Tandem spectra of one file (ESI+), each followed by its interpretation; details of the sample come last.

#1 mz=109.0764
# INTENSE
68.0500 [C4H6N+ (C2H3N lost)] 69.0452 [C3H5N2+ (C3H4 lost)] 87.0044 109.0762 [C6H9N2+ (precursor)]
# MODERATE
70.0656 [C4H8N+ (C2HN lost)] 80.0498 [C5H6N+ (CH3N lost)] 83.0607 [C4H7N2+ (C2H2 lost)] 88.0045 93.0450 [C5H5N2+ (CH4 lost)] 97.0097
Assignment: Ion formula C6H9N2+; adduct and structure open. Confidence 0.90. Retention 4.1 min.

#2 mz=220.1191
# INTENSE
82.9452 109.0763 [C6H9N2+] 110.0713 [C5H8N3+] 111.0918 [C6H11N2+] 112.0870 [C5H10N3+] 136.0867 [C7H10N3+ (C3H4N2O lost)] 137.0820 [C6H9N4+ (C4H5NO lost)] 138.1025 [C7H12N3+ (C3H2N2O lost)] 177.1135 218.1057
Assignment: Ion formula C10H14N5O+; adduct and structure open. Another ion of the same compound would help confirm this. Confidence 0.94. Retention 4.2 min.

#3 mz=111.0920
# INTENSE
68.0500 [C4H6N+ (C2H5N lost)] 69.0453 [C3H5N2+ (C3H6 lost)] 70.0657 [C4H8N+ (C2H3N lost)] 83.0608 [C4H7N2+ (C2H4 lost)] 111.0918 [C6H11N2+ (precursor)]
# MODERATE
54.0345 [C3H4N+ (C3H7N lost)] 70.0292 87.0044 88.0045 109.0762
Assignment: Ion formula C6H11N2+; adduct and structure open. Confidence 0.95. Retention 4.3 min.

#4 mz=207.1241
# INTENSE
73.0653 [C4H9O+] 83.0608 [C4H7N2+] 88.0219 116.0528 124.0870 [C6H10N3+ (C4H5NO lost)] 148.0866 [C8H10N3+ (C2H5NO lost)] 165.1133 [C8H13N4+ (C2H2O lost)] 166.0966 [C8H12N3O+ (C2H3N lost)] 207.1240 [C10H15N4O+ (precursor)]
# MODERATE
191.1432
Assignment: Tentative composition C10H15N4O+. Confidence 0.86. Retention 4.3 min.

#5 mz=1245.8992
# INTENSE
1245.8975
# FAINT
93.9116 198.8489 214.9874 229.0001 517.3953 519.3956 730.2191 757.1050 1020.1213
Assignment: No annotation. Retention 4.3 min.

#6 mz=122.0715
# INTENSE
81.0452 [C4H5N2+ (C2H3N lost)] 82.0529 83.0608 [C4H7N2+ (C2HN lost)] 122.0713 [C6H8N3+ (precursor)]
# MODERATE
54.0345 [C3H4N+ (C3H4N2 lost)] 80.0499 [C5H6N+ (CH2N2 lost)] 95.0607 [C5H7N2+ (HCN lost)] 105.0701 107.0606 120.0556
Assignment: Ion formula C6H8N3+; adduct and structure open. Confidence 0.99. Retention 4.3 min.

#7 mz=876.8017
# INTENSE
67.0549 [C5H7+] 69.0704 [C5H9+] 71.0861 [C5H11+] 81.0704 [C6H9+] 95.0857 [C7H11+] 109.1013 [C8H13+] 575.4995 577.5165 [C37H69O4+] 578.5199 603.5320
Assignment: Lipid: TG 52:2 (C55H102O6, [M+NH4]+). Retention 4.3 min.

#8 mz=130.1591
# INTENSE
84.0448 86.0968 [C5H12N+ (C3H8 lost)]
# MODERATE
69.0704 [C5H9+ (C3H11N lost)] 130.1589 [C8H20N+ (precursor)]
# FAINT
57.0706 [C4H9+ (C4H11N lost)] 70.0656 72.0812 [C4H10N+ (C4H10 lost)] 74.0969 84.0812 111.0919
Assignment: Ion formula C8H20N+; adduct and structure open. Confidence 0.98. Retention 4.3 min.

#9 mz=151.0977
# INTENSE
67.0296 [C3H3N2+ (C4H8N2 lost)] 68.0500 [C4H6N+ (C3H5N3 lost)] 109.0762 [C6H9N2+ (CH2N2 lost)] 110.0714 [C5H8N3+ (C2H3N lost)] 110.0835 111.0793 112.0873 [C5H10N3+ (C2HN lost)] 124.0868 [C6H10N3+ (HCN lost)] 149.0816 151.0972 [C7H11N4+ (precursor)]
Assignment: Ion formula C7H11N4+; adduct and structure open. Confidence 0.93. Retention 4.4 min.

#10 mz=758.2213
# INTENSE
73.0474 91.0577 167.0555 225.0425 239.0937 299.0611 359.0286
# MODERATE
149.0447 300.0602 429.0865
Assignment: No annotation. Retention 4.4 min.

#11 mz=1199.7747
# INTENSE
219.1739 [C15H23O+ from *Cc1cc(C(C)(C)C)c(O)c(C(C)(C)C)c1] 1199.7717 [C73H108NaO12+ (precursor)]
# MODERATE
203.1427 [C14H19O+] 220.1772 921.5819 [C56H82NaO9+]
# FAINT
107.0493 121.1011 163.1115 [C11H15O+] 204.1460 922.5846
Assignment: Antioxidant 1010, CC(C)(C)c1cc(CCC(=O)OCC(COC(=O)CCc2cc(C(C)(C)C)c(O)c(C(C)(C)C)c2)(COC(=O)CCc2cc(C(C)(C)C)c(O)c(C(C)(C)C)c2)COC(=O)CCc2cc(C(C)(C)C)c(O)c(C(C)(C)C)c2)cc(C(C)(C)C)c1O; C73H108O12, [M+Na]+. No standard was run. Confidence 0.94. Retention 4.4 min.
Candidates for C73H108O12 [M+Na]+, with the chance of each: Antioxidant 1010, CC(C)(C)c1cc(CCC(=O)OCC(COC(=O)CCc2cc(C(C)(C)C)c(O)c(C(C)(C)C)c2)(COC(=O)CCc2cc(C(C)(C)C)c(O)c(C(C)(C)C)c2)COC(=O)CCc2cc(C(C)(C)C)c(O)c(C(C)(C)C)c2)cc(C(C)(C)C)c1O: 0.94; not listed: 0.06

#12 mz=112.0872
# INTENSE
70.0657 [C4H8N+ (CH2N2 lost)] 83.0608 [C4H7N2+ (CH3N lost)] 110.0714 112.0871 [C5H10N3+ (precursor)]
# MODERATE
54.0345 [C3H4N+ (C2H6N2 lost)] 68.0500 [C4H6N+ (CH4N2 lost)] 69.0452 [C3H5N2+ (C2H5N lost)] 70.0293 71.0609 [C3H7N2+ (C2H3N lost)] 95.0607 [C5H7N2+ (NH3 lost)]
Assignment: Likely formula C5H9N3 ([M+H]+, ion C5H10N3+). Confidence 0.90. Retention 4.5 min.

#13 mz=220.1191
# INTENSE
82.9452 95.0608 [C5H7N2+] 110.0717 [C5H8N3+] 111.0918 [C6H11N2+] 112.0869 [C5H10N3+] 136.0864 [C7H10N3+ (C3H4N2O lost)] 137.0819 [C6H9N4+ (C4H5NO lost)] 177.1133 178.1085 [C8H12N5+ (C2H2O lost)] 179.0928 [C8H11N4O+ (C2H3N lost)]
Assignment: Ion formula C10H14N5O+; adduct and structure open. Another ion of the same compound would help confirm this. Confidence 0.95. Retention 4.6 min.

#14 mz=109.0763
# INTENSE
68.0500 [C4H6N+ (C2H3N lost)] 69.0452 [C3H5N2+ (C3H4 lost)] 109.0762 [C6H9N2+ (precursor)]
# MODERATE
70.0656 [C4H8N+ (C2HN lost)] 80.0498 [C5H6N+ (CH3N lost)] 81.0449 [C4H5N2+ (C2H4 lost)] 83.0607 [C4H7N2+ (C2H2 lost)] 87.0043 88.0046 93.0450 [C5H5N2+ (CH4 lost)]
Assignment: Ion formula C6H9N2+; adduct and structure open. Confidence 0.90. Retention 4.6 min.

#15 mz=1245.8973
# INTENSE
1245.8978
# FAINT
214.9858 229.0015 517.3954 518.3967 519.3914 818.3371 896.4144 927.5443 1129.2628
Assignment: Unassigned. Retention 4.7 min.

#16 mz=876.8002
# INTENSE
67.0548 [C5H7+] 69.0704 [C5H9+] 81.0704 [C6H9+] 83.0859 [C6H11+] 95.0859 [C7H11+] 109.1011 [C8H13+] 577.5170 [C37H69O4+] 578.5232 603.5331 [C39H71O4+] 604.5359
Assignment: [M+NH4]+ of TG 52:2, C55H102O6 (rule-based lipid annotation). Retention 4.7 min.

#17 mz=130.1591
# INTENSE
84.0448 86.0968 [C5H12N+ (C3H8 lost)]
# MODERATE
69.0704 [C5H9+ (C3H11N lost)] 72.0813 [C4H10N+ (C4H10 lost)] 130.1589 [C8H20N+ (precursor)]
# FAINT
57.0706 70.0657 74.0242 74.0969 84.0812
Assignment: Ion formula C8H20N+; adduct and structure open. Confidence 0.98. Retention 4.8 min.

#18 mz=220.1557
# INTENSE
95.0607 [C5H7N2+] 109.0761 [C6H9N2+] 110.0714 [C5H8N3+] 111.0917 [C6H11N2+] 112.0872 [C5H10N3+] 136.0867 [C7H10N3+ (C4H8N2 lost)] 137.0821 [C6H9N4+ (C5H9N lost)] 177.1137 178.1086 [C8H12N5+ (C3H6 lost)] 179.0925
Assignment: Ion formula C11H18N5+; adduct and structure open. Another ion of the same compound would help confirm this. Confidence 0.98. Retention 4.8 min.

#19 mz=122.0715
# INTENSE
81.0452 [C4H5N2+ (C2H3N lost)] 82.0530 83.0608 [C4H7N2+ (C2HN lost)] 122.0713 [C6H8N3+ (precursor)]
# MODERATE
54.0346 [C3H4N+ (C3H4N2 lost)] 80.0499 [C5H6N+ (CH2N2 lost)] 95.0607 [C5H7N2+ (HCN lost)] 105.0701 107.0605 120.0556
Assignment: Ion formula C6H8N3+; adduct and structure open. Confidence 0.99. Retention 4.9 min.

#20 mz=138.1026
# INTENSE
56.0502 [C3H6N+ (C4H6N2 lost)] 98.0715 [C4H8N3+ (C3H4 lost)] 122.0714 [C6H8N3+ (CH4 lost)] 136.0618 138.1022 [C7H12N3+ (precursor)]
# MODERATE
58.0294 95.0606 [C5H7N2+ (C2H5N lost)] 97.0763 [C5H9N2+ (C2H3N lost)] 99.0556 116.9720
Assignment: Ion formula C7H12N3+; adduct and structure open. Confidence 0.99. Retention 4.9 min.

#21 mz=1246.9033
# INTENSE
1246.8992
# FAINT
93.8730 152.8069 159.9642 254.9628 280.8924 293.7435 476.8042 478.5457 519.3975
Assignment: Not annotated. Retention 5.1 min.

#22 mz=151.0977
# INTENSE
67.0296 [C3H3N2+ (C4H8N2 lost)] 109.0763 [C6H9N2+ (CH2N2 lost)] 110.0714 [C5H8N3+ (C2H3N lost)] 111.0794 149.0817 151.0976 [C7H11N4+ (precursor)]
# MODERATE
68.0500 [C4H6N+ (C3H5N3 lost)] 88.0046 112.0873 [C5H10N3+ (C2HN lost)] 124.0869 [C6H10N3+ (HCN lost)]
Assignment: Ion formula C7H11N4+; adduct and structure open. Confidence 0.91. Retention 5.3 min.

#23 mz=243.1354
# INTENSE
90.9769 107.9670 110.0716 [C5H8N3+] 134.0710 [C7H8N3+] 158.0711 [C9H8N3+ (C3H7N3 lost)] 161.0819 [C8H9N4+ (C4H6N2 lost)] 202.1094 [C10H12N5+ (C2H3N lost)] 220.1186 241.1735 243.1338 [C12H15N6+ (precursor)]
Assignment: Ion formula C12H15N6+; adduct and structure open. Another ion of the same compound would help confirm this. Confidence 0.95. Retention 5.4 min.

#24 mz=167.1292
# INTENSE
120.0808 124.0870 [C6H10N3+ (C2H5N lost)] 125.0822 [C5H9N4+ (C3H6 lost)]
# MODERATE
59.0611 [C2H7N2+] 83.0608 [C4H7N2+ (C4H8N2 lost)] 109.0762 [C6H9N2+ (C2H6N2 lost)] 111.0919 [C6H11N2+ (C2H4N2 lost)] 121.0842 148.0866 167.1293 [C8H15N4+ (precursor)]
Assignment: Ion formula C8H15N4+; adduct and structure open. Confidence 0.99. Retention 5.4 min.

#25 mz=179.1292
# INTENSE
95.0607 [C5H7N2+ (C4H8N2 lost)] 119.0493 136.0868 [C7H10N3+ (C2H5N lost)] 137.0821 [C6H9N4+ (C3H6 lost)]
# MODERATE
56.0139 91.0547 [C7H7+ (C2H8N4 lost)] 110.0715 [C5H8N3+ (C4H7N lost)] 116.9720 138.1023 [C7H12N3+ (C2H3N lost)] 179.1295 [C9H15N4+ (precursor)]
Assignment: Ion formula C9H15N4+; adduct and structure open. Confidence 1.00. Retention 5.4 min.

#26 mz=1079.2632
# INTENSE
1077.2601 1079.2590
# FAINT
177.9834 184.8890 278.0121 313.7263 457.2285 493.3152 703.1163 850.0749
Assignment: Not annotated. Retention 5.5 min.

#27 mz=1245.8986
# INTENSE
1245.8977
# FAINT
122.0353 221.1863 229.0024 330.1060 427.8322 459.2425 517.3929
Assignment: Unknown. Retention 5.5 min.

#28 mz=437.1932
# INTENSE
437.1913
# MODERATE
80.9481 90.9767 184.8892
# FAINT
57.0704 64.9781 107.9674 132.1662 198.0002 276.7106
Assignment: No confident match or formula. Retention 5.5 min.

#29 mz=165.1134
# INTENSE
83.0608 [C4H7N2+ (C4H6N2 lost)] 107.0605 [C6H7N2+ (C2H6N2 lost)] 120.0808 124.0869 [C6H10N3+ (C2H3N lost)] 125.0822 [C5H9N4+ (C3H4 lost)] 148.0867 [C8H10N3+ (NH3 lost)] 165.1134 [C8H13N4+ (precursor)]
# MODERATE
59.0610 [C2H7N2+] 66.0344 [C4H4N+ (C4H9N3 lost)] 163.0974
Assignment: Ion formula C8H13N4+; adduct and structure open. Confidence 1.00. Retention 5.6 min.

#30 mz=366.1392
# INTENSE
60.0450 [C2H6NO+] 61.0290 [C2H5O2+] 84.0448 [C4H6NO+] 96.0447 [C5H6NO+] 98.0603 [C5H8NO+] 126.0549 [C6H8NO2+] 138.0548 [C7H8NO2+] 144.0654 [C6H10NO3+] 186.0759 [C8H12NO4+] 204.0864 [C8H14NO5+]
Assignment: Ion formula C14H24NO10+; adduct and structure open. Likely class: Organooxygen compounds. Confidence 1.00. Retention 5.6 min.

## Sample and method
Acquired on: Q Exactive Plus
Preparation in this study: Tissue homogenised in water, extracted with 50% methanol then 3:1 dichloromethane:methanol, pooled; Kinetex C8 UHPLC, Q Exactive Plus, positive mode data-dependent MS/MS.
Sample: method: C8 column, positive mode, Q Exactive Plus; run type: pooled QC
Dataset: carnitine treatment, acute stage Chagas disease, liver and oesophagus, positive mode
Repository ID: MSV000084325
